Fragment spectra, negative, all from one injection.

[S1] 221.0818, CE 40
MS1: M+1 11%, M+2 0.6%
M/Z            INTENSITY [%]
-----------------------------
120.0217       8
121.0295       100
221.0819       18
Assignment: Likely formula C12H14O4 ([M-H]-, ion C12H13O4-). Class: Benzene and substituted derivatives. (p = 1.00). Elutes at 6.3 min.
Assigned peaks: m/z 121.0295 C7H5O2-; m/z 221.0819 C12H13O4- (precursor)

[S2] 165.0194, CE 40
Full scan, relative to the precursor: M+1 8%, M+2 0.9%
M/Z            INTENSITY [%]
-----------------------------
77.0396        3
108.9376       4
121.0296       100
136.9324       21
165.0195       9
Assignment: Likely formula C8H6O4 ([M-H]-, ion C8H5O4-). (p = 0.99). Elutes at 6.6 min.
Assigned peaks: m/z 121.0296 C7H5O2-; m/z 165.0195 C8H5O4- (precursor)
Candidates for C8H6O4 [M-H]-, with the chance of each: Terephthalic acid, O=C(O)c1ccc(C(=O)O)cc1 0.47; other 0.53

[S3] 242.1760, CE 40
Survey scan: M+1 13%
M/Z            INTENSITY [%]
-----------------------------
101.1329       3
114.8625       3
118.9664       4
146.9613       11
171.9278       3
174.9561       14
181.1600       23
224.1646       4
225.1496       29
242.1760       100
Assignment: Likely formula C13H25NO3 ([M-H]-, ion C13H24NO3-). Class: Fatty Acyls. (p = 0.94). Elutes at 6.6 min.
Assigned peaks: m/z 101.1329 C7H17-; m/z 181.1600 C12H21O-; m/z 224.1646 C13H22NO2-; m/z 225.1496 C13H21O3-; m/z 242.1760 C13H24NO3- (precursor)
Candidates for C13H25NO3 [M-H]-, with the chance of each: 13-amino-13-oxotridecanoic acid, NC(=O)CCCCCCCCCCCC(=O)O (in silico) 0.18; other 0.82

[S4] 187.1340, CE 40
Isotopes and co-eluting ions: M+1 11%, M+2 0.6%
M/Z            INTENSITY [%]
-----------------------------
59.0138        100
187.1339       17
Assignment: Ion formula C10H19O3-; adduct and structure open. (p = 1.00). Elutes at 7.0 min.
Assigned peaks: m/z 59.0138 C2H3O2-; m/z 187.1339 C10H19O3- (precursor)

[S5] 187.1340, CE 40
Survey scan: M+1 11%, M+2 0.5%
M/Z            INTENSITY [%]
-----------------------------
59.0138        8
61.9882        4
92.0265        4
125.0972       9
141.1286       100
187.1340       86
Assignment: Ion formula C10H19O3-; adduct and structure open. (p = 1.00). Elutes at 7.2 min.
Assigned peaks: m/z 59.0138 C2H3O2-; m/z 125.0972 C8H13O-; m/z 141.1286 C9H17O-; m/z 187.1340 C10H19O3- (precursor)

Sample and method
Species: Mus musculus
Instrument: Thermo Q Exactive HF hybrid Orbitrap
Study design: Metabolomics of mouse brown adipose tissue after two days of cold exposure compared with room-temperature controls. The design asks how acute cold changes the brown fat metabolome in wild-type mice.
Method: negative mode, BEH C18
Genotype: wild type
Material: brown adipose tissue
Time: 2 days
Treatment: cold exposure 4 C
Dataset: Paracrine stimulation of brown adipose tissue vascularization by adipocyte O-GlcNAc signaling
